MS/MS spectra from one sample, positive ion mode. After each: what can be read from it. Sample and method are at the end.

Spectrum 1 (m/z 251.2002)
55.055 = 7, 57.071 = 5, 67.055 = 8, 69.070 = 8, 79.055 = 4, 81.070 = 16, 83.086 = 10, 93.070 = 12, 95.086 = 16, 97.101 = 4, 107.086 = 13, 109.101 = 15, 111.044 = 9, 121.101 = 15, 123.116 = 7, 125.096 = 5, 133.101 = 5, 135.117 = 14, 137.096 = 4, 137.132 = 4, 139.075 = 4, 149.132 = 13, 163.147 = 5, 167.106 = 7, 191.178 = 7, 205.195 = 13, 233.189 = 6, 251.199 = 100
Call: Fragment formulas: 109.101 C8H13+, 95.086 C7H11+, 81.070 C6H9+. Likely formula C16H26O2 ([M+H]+, ion C16H27O2+). Confidence 0.90. It comes off at 3845 s.
Chance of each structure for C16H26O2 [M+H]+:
- 11% Sclareolide, CC1(C)CCCC2(C)C1CCC1(C)OC(=O)CC12
- 89% none of these

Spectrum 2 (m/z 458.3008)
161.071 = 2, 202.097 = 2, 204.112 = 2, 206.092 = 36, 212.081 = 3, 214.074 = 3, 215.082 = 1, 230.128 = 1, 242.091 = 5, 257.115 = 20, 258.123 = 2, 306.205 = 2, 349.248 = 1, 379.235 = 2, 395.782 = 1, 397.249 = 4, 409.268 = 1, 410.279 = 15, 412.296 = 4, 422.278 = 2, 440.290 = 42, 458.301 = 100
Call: The ion is C26H40N3O4+. Confidence 0.98. It comes off at 3868 s.

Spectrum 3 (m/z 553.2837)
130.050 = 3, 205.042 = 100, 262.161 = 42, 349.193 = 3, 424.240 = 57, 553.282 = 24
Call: Not annotated. It comes off at 3879 s.

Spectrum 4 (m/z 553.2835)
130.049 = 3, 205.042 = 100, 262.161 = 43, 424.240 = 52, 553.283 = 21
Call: Unknown. It comes off at 3881 s.

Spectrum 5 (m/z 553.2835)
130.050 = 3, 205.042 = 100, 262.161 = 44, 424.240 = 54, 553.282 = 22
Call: No confident match or formula. It comes off at 3882 s.

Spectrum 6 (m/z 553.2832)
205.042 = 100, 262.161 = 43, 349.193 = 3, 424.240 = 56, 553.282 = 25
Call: No annotation. It comes off at 3886 s.

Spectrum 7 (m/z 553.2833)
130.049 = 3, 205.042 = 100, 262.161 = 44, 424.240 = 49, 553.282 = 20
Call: Not annotated. It comes off at 3887 s.

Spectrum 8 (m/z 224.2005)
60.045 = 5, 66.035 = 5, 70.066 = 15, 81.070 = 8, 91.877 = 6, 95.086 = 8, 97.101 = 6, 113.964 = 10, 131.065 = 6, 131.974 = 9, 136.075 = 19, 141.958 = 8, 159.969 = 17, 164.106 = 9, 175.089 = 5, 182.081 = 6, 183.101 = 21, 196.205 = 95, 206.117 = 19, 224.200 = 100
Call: The ion is C14H26NO+. Confidence 0.98. It comes off at 3892 s.

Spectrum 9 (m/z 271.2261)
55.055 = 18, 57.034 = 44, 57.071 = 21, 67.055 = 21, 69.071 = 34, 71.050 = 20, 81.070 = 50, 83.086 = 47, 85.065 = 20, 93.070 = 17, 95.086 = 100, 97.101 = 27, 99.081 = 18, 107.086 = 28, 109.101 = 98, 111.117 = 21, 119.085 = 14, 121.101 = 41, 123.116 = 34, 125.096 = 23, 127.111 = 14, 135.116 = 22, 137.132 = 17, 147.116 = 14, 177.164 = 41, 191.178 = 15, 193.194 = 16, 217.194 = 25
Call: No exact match. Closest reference: FA 18:2;O ([M+H]+ 297.2424), shifted by -26.0157 (-C2H2). That gives C16H30O3 ([M+H]+). Most simply C2H2 fewer, position undetermined. Treat the relationship as a lead only. It comes off at 3922 s.

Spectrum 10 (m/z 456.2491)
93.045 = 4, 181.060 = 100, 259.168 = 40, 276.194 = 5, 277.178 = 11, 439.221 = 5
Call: The ion is C25H34N3O5+. Confidence 1.00. It comes off at 3955 s.

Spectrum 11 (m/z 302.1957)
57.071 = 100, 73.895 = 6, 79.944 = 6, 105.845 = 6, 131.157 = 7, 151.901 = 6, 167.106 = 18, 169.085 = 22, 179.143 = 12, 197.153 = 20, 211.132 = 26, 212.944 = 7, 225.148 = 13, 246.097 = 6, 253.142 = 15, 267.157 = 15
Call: Likely formula C15H24O5 ([M+NH4]+, ion C15H28NO5+). Confidence 0.96. It comes off at 4016 s.

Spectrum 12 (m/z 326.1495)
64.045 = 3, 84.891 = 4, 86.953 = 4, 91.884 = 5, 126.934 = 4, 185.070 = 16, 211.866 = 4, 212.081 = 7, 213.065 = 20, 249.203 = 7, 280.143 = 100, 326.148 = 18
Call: Assigned ions: 280.143 C17H18N3O+, 213.065 C12H9N2O2+. Likely formula C18H19N3O3 ([M+H]+, ion C18H20N3O3+). Confidence 0.97. It comes off at 4030 s.
Chance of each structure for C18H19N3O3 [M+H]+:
- 28% CCC(C)C(NC(=O)c1cc2c(cn1)[nH]c1ccccc12)C(=O)O
- 5% CC(C)CC(NC(=O)c1cc2c(cn1)[nH]c1ccccc12)C(=O)O
- 3% CCC(C)C(NC(=O)c1nccc2c1[nH]c1ccccc12)C(=O)O (in silico)
- 64% none of these

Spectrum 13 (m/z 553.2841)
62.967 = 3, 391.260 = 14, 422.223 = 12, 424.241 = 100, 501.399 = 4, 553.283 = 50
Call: No annotation. It comes off at 4163 s.

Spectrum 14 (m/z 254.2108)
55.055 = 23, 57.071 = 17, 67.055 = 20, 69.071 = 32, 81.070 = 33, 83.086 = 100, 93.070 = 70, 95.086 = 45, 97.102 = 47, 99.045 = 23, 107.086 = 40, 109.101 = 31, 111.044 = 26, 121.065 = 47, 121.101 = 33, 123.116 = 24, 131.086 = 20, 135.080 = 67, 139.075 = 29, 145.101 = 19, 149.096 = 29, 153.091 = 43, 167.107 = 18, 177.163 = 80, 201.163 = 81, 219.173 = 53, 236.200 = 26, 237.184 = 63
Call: Assigned ions: 201.163 C15H21+, 83.086 C6H11+. The ion is C15H28NO2+. Confidence 0.99. It comes off at 4195 s.

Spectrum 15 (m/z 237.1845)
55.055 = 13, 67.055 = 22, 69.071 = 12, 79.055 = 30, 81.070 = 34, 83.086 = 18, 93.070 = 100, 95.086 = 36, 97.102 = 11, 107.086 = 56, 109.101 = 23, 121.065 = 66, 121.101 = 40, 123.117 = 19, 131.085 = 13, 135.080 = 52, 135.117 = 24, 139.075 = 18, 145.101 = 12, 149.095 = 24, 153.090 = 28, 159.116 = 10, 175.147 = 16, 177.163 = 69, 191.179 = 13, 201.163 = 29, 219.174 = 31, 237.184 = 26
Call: The ion is C15H25O2+. Confidence 1.00. It comes off at 4212 s.

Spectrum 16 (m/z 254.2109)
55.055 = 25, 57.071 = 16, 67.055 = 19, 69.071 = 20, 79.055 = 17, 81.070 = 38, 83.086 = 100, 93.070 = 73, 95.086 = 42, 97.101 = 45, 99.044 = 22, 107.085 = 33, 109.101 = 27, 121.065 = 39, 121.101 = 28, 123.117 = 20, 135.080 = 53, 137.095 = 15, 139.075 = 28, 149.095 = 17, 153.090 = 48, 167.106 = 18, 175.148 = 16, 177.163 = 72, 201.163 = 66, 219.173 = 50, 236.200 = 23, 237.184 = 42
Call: The ion is C15H28NO2+. Confidence 0.99. It comes off at 4219 s.

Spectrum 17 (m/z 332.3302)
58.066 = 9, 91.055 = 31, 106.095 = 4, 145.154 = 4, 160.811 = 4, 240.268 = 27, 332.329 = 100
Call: Benzyl-dimethyl-tetradecylammonium, CCCCCCCCCCCCCC[N+](C)(C)Cc1ccccc1 or a close isomer (C23H42N, [M]+). Confidence 0.95. It comes off at 4259 s.
Chance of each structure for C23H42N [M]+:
- 95% Benzyl-dimethyl-tetradecylammonium, CCCCCCCCCCCCCC[N+](C)(C)Cc1ccccc1
- 5% none of these

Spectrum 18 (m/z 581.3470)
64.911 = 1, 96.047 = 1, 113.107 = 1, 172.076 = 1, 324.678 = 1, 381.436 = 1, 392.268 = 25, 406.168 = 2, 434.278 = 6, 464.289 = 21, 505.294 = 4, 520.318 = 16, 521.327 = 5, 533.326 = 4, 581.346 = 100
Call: Unknown. It comes off at 4288 s.

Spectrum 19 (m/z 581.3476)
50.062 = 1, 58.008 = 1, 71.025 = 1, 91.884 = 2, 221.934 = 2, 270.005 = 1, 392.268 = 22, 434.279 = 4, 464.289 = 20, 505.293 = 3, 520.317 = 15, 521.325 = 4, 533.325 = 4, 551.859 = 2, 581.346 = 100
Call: Unknown. It comes off at 4309 s.

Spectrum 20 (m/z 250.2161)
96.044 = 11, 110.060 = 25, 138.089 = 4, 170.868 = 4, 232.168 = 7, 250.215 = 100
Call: Likely formula C16H27NO ([M+H]+, ion C16H28NO+). Confidence 0.90. It comes off at 4312 s.
Chance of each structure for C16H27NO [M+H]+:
- 30% 3-decoxyaniline, CCCCCCCCCCOc1cccc(N)c1
- 15% 4-decoxyaniline, CCCCCCCCCCOc1ccc(N)cc1
- 55% none of these

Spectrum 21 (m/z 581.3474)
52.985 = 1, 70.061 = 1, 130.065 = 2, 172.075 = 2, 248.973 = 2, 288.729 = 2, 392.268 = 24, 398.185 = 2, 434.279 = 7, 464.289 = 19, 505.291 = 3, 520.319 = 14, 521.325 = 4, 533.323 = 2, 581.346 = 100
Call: Unassigned. It comes off at 4315 s.

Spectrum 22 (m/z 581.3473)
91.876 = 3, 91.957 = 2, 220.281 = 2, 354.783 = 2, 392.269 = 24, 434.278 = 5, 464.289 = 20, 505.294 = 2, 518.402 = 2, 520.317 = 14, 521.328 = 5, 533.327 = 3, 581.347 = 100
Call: No annotation. It comes off at 4316 s.

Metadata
Organism or sample type: Streptomyces coelicolor
MS platform: Diones UltiMate 3000
Preparation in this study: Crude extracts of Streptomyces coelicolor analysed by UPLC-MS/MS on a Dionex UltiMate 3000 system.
Dataset: Streptomyces data August 2019
Tags: Streptomyces
MassIVE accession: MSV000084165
